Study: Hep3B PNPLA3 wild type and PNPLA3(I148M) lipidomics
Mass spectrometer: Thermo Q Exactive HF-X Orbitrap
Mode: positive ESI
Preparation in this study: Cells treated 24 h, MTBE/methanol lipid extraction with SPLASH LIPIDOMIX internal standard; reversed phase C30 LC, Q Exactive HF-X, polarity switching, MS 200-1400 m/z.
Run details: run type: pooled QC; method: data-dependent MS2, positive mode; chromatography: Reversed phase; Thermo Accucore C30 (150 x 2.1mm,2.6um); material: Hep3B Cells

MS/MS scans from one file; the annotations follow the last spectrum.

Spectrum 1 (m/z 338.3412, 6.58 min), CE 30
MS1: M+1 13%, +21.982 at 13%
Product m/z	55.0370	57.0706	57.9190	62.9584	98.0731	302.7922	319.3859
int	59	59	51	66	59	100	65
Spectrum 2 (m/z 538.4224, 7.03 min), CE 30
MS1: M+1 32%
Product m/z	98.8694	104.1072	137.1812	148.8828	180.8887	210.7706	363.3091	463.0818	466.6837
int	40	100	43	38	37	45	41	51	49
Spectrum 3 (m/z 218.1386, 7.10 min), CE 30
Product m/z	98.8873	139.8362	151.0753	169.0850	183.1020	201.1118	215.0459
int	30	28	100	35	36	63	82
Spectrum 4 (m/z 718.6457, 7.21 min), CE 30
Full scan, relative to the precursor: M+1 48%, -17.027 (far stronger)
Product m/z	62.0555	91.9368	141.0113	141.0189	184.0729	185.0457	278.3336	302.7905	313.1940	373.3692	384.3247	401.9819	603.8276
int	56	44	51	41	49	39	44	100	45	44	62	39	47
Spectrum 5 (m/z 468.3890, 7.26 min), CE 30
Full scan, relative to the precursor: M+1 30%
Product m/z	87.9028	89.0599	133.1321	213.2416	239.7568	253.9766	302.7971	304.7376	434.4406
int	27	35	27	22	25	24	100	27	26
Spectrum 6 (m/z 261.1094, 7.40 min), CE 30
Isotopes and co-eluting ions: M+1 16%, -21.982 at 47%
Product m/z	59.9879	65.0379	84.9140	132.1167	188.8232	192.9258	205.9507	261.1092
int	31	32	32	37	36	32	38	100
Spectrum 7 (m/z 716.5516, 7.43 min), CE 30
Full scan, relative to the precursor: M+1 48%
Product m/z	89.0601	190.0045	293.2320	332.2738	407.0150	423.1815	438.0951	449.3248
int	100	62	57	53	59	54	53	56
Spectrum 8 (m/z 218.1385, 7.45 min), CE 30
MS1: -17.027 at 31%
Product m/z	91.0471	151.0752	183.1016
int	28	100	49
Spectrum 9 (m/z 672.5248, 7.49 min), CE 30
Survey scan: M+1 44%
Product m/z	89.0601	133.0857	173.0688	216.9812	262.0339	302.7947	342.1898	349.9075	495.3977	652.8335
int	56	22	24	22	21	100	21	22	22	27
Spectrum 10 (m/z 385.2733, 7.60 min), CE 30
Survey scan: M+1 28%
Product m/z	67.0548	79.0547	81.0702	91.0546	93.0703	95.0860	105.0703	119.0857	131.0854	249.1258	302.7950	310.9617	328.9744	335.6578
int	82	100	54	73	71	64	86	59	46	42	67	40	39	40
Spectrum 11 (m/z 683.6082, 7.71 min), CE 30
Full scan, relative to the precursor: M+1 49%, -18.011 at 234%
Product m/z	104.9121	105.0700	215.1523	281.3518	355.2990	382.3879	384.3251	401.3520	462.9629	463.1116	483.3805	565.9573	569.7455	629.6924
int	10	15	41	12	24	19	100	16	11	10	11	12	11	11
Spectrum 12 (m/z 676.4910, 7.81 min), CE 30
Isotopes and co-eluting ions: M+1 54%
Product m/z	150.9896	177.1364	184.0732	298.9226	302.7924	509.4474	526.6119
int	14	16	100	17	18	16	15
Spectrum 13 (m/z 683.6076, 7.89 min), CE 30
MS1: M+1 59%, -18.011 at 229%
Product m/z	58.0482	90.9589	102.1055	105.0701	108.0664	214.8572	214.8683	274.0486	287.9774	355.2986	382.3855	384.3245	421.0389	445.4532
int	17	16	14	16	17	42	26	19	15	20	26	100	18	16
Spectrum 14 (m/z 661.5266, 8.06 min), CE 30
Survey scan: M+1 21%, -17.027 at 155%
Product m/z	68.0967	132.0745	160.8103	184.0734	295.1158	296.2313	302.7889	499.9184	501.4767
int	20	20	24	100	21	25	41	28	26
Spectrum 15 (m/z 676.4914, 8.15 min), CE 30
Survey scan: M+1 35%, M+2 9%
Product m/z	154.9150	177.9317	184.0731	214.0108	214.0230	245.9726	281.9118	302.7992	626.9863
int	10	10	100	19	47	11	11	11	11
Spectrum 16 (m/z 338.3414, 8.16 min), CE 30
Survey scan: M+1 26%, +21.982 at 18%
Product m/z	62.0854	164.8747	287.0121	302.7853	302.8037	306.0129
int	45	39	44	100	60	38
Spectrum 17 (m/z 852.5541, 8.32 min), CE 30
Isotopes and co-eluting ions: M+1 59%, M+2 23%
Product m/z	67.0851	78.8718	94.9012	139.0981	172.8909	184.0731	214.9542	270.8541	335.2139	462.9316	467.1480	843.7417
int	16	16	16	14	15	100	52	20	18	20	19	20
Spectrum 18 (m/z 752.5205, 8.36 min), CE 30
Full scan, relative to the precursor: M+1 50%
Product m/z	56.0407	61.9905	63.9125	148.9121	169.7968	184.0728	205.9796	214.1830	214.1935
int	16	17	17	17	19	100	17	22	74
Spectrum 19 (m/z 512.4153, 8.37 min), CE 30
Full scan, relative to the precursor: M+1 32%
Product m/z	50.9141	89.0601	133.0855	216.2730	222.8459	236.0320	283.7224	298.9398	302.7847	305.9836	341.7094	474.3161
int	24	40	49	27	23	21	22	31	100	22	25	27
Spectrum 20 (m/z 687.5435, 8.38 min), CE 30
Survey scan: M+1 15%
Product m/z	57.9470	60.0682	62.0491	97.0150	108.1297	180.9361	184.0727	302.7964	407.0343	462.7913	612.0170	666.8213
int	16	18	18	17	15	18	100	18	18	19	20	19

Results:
1 (338.3412): Unknown.
2 (538.4224): Not annotated.
3 (218.1386): The ion is C10H20NO4+.
4 (718.6457): Unknown.
5 (468.3890): Not annotated.
6 (261.1094): Unassigned.
7 (716.5516): Unknown.
8 (218.1385): The ion is C10H20NO4+.
9 (672.5248): Unknown.
10 (385.2733): The ion is C25H37O3+.
11 (683.6082): Unknown.
12 (676.4910): [M+H]+ of PC 28:1, C36H70NO8P (rule-based lipid annotation).
13 (683.6076): Unassigned.
14 (661.5266): sphingomyelin; SM 31:1;O2; C36H73N2O6P; [M+H]+. Sum composition; the individual chains are not resolved.
15 (676.4914): PC 28:1, C36H70NO8P, [M+H]+; phosphatidylcholine by its class-specific fragments.
16 (338.3414): Unassigned.
17 (852.5541): Level 3: PC 42:11 | C50H78NO8P | [M+H]+.
18 (752.5205): Level 3: PC 34:5 | C42H74NO8P | [M+H]+.
19 (512.4153): Not annotated.
20 (687.5435): [M+H]+ of SM 33:2;O2, C38H75N2O6P (rule-based lipid annotation).
